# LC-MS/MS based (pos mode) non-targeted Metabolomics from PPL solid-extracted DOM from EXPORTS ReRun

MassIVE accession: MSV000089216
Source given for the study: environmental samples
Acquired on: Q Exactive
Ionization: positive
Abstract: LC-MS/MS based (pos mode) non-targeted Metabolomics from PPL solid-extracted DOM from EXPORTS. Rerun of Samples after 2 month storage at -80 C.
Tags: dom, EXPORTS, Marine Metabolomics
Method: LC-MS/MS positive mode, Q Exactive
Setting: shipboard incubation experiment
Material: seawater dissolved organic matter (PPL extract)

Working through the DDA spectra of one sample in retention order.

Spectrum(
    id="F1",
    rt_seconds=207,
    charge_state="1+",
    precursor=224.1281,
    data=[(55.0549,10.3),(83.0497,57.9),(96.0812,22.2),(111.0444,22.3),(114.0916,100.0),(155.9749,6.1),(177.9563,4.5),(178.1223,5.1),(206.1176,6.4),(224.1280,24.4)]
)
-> The ion is C12H18NO3+. Confidence 1.00.
Assigned peaks: 55.0549: C4H7+; 83.0497: C5H7O+; 96.0812: C6H10N+; 111.0444: C6H7O2+; 114.0916: C6H12NO+; 178.1223: C11H16NO+ (CH2O2 lost); 206.1176: C12H16NO2+ (H2O lost); 224.1280: C12H18NO3+ precursor

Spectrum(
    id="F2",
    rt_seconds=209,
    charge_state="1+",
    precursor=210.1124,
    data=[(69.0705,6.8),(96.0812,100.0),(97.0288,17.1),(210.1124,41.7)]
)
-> The ion is C11H16NO3+. Confidence 0.99.
Assigned peaks: 69.0705: C5H9+; 96.0812: C6H10N+; 97.0288: C5H5O2+; 210.1124: C11H16NO3+ precursor

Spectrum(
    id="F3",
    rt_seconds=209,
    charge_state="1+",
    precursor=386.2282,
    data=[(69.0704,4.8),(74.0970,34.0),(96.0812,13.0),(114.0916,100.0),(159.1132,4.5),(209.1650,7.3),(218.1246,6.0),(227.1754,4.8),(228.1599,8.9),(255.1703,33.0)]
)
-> Ion C18H32N3O6+, likely [M+H]+ of C18H31N3O6; structure open. Confidence 0.83.
Assigned peaks: 69.0704: C5H9+; 74.0970: C4H12N+; 96.0812: C6H10N+; 114.0916: C6H12NO+; 159.1132: C7H15N2O2+; 209.1650: C12H21N2O+; 227.1754: C12H23N2O2+; 228.1599: C12H22NO3+; 255.1703: C13H23N2O3+

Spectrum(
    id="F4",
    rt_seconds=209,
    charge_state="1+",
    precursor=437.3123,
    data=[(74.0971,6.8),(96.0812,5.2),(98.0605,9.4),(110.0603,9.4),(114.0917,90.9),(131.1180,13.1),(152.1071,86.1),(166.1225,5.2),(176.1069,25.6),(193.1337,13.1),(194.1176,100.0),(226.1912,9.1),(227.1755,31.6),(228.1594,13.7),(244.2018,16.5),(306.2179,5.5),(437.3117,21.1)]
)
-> Best ion formula, uncertain: C23H41N4O4+. Confidence 0.87.
Assigned peaks: 74.0971: C4H12N+; 96.0812: C6H10N+; 98.0605: C5H8NO+; 110.0603: C6H8NO+; 114.0917: C6H12NO+; 131.1180: C6H15N2O+; 152.1071: C9H14NO+; 166.1225: C10H16NO+; 176.1069: C11H14NO+; 193.1337: C11H17N2O+; 194.1176: C11H16NO2+; 226.1912: C12H24N3O+; 227.1755: C12H23N2O2+; 228.1594: C12H22NO3+; 244.2018: C12H26N3O2+; 306.2179: C17H28N3O2+; 437.3117: C23H41N4O4+ precursor

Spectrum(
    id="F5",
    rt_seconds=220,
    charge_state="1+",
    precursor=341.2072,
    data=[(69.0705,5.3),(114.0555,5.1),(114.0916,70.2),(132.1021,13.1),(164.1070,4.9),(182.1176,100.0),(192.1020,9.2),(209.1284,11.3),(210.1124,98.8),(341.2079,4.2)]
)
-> The ion is C17H29N2O5+. Confidence 0.91.
Assigned peaks: 69.0705: C5H9+; 114.0555: C5H8NO2+; 114.0916: C6H12NO+; 132.1021: C6H14NO2+; 164.1070: C10H14NO+; 182.1176: C10H16NO2+; 192.1020: C11H14NO2+; 209.1284: C11H17N2O2+; 210.1124: C11H16NO3+; 341.2079: C17H29N2O5+ precursor

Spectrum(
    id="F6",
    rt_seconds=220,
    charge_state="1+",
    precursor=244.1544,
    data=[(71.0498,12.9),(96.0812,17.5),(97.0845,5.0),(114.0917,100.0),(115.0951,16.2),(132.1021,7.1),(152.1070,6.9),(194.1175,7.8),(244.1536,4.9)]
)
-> The ion is C12H22NO4+. Class: Fatty Acyls. Confidence 1.00.
Assigned peaks: 71.0498: C4H7O+; 96.0812: C6H10N+; 114.0917: C6H12NO+; 132.1021: C6H14NO2+; 152.1070: C9H14NO+ (C3H8O3 lost); 194.1175: C11H16NO2+ (CH6O2 lost); 244.1536: C12H22NO4+ precursor

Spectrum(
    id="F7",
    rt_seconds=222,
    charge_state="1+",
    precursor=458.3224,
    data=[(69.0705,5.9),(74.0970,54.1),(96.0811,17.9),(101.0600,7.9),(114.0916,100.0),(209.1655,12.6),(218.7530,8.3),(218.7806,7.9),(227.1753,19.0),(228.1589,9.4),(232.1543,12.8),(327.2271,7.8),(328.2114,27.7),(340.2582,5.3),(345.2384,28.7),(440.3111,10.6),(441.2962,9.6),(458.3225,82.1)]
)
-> Ion C23H44N3O6+, likely [M+H]+ of C23H43N3O6; structure open. Confidence 0.95.
Assigned peaks: 69.0705: C5H9+; 74.0970: C4H12N+; 96.0811: C6H10N+; 101.0600: C5H9O2+; 114.0916: C6H12NO+; 209.1655: C12H21N2O+; 227.1753: C12H23N2O2+; 232.1543: C11H22NO4+; 345.2384: C17H33N2O5+; 441.2962: C23H41N2O6+ (NH3 lost); 458.3225: C23H44N3O6+ precursor

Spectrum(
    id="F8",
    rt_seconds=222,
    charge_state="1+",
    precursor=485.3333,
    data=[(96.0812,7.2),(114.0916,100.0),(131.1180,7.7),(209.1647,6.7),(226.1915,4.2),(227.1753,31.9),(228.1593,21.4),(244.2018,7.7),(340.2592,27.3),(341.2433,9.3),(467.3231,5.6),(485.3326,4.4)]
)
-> Ion C24H45N4O6+, likely [M+H]+ of C24H44N4O6; structure open. Class: Carboxylic acids and derivatives. Confidence 0.92.
Assigned peaks: 96.0812: C6H10N+; 114.0916: C6H12NO+; 131.1180: C6H15N2O+; 209.1647: C12H21N2O+; 226.1915: C12H24N3O+; 227.1753: C12H23N2O2+; 228.1593: C12H22NO3+; 244.2018: C12H26N3O2+; 467.3231: C24H43N4O5+ (H2O lost); 485.3326: C24H45N4O6+ precursor

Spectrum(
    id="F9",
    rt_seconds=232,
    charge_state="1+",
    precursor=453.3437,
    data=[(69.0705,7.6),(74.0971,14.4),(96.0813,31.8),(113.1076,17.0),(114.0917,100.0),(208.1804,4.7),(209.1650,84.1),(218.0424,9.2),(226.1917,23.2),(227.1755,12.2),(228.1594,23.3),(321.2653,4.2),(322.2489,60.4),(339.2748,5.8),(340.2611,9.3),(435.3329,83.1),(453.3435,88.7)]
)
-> The ion is C24H45N4O4+. Class: Lactams. Confidence 0.99.
Assigned peaks: 69.0705: C5H9+; 74.0971: C4H12N+; 96.0813: C6H10N+; 113.1076: C6H13N2+; 114.0917: C6H12NO+; 208.1804: C12H22N3+; 209.1650: C12H21N2O+; 226.1917: C12H24N3O+; 227.1755: C12H23N2O2+; 228.1594: C12H22NO3+; 321.2653: C18H33N4O+; 322.2489: C18H32N3O2+; 340.2611: C18H34N3O3+; 435.3329: C24H43N4O3+ (H2O lost); 453.3435: C24H45N4O4+ precursor

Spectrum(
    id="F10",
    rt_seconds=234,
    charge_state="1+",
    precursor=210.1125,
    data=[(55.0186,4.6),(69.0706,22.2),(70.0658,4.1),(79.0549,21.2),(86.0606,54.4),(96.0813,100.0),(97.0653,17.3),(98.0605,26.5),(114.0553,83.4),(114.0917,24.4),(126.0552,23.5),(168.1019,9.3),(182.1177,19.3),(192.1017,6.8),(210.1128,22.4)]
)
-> The ion is C11H16NO3+. Confidence 1.00.
Assigned peaks: 55.0186: C3H3O+; 69.0706: C5H9+; 70.0658: C4H8N+; 79.0549: C6H7+; 86.0606: C4H8NO+; 96.0813: C6H10N+; 97.0653: C6H9O+; 98.0605: C5H8NO+; 114.0553: C5H8NO2+ (C6H8O lost); 114.0917: C6H12NO+ (C5H4O2 lost); 126.0552: C6H8NO2+ (C5H8O lost); 168.1019: C9H14NO2+ (C2H2O lost); 182.1177: C10H16NO2+ (CO lost); 192.1017: C11H14NO2+ (H2O lost); 210.1128: C11H16NO3+ precursor

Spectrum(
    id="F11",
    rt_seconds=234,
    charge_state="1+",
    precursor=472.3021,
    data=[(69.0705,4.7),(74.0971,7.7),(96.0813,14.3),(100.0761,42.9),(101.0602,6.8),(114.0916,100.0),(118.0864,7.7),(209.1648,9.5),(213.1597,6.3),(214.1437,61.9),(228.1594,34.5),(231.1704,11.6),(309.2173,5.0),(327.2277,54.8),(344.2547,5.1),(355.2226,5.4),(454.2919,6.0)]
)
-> Ion C23H42N3O7+, likely [M+H]+ of C23H41N3O7; structure open. Confidence 0.90.
Assigned peaks: 69.0705: C5H9+; 74.0971: C4H12N+; 96.0813: C6H10N+; 100.0761: C5H10NO+; 101.0602: C5H9O2+; 114.0916: C6H12NO+; 118.0864: C5H12NO2+; 209.1648: C12H21N2O+; 213.1597: C11H21N2O2+; 214.1437: C11H20NO3+; 228.1594: C12H22NO3+; 231.1704: C11H23N2O3+; 309.2173: C17H29N2O3+; 344.2547: C17H34N3O4+; 454.2919: C23H40N3O6+ (H2O lost)

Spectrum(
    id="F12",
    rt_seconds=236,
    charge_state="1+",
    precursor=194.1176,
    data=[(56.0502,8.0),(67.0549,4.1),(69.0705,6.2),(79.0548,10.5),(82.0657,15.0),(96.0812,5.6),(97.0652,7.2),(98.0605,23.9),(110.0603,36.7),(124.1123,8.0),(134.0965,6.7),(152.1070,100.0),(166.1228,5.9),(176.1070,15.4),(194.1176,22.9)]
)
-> The ion is C11H16NO2+. Confidence 1.00.
Assigned peaks: 56.0502: C3H6N+; 67.0549: C5H7+; 69.0705: C5H9+; 79.0548: C6H7+; 82.0657: C5H8N+; 96.0812: C6H10N+ (C5H6O2 lost); 97.0652: C6H9O+ (C5H7NO lost); 98.0605: C5H8NO+ (C6H8O lost); 110.0603: C6H8NO+ (C5H8O lost); 124.1123: C8H14N+ (C3H2O2 lost); 134.0965: C9H12N+ (C2H4O2 lost); 152.1070: C9H14NO+ (C2H2O lost); 166.1228: C10H16NO+ (CO lost); 176.1070: C11H14NO+ (H2O lost); 194.1176: C11H16NO2+ precursor
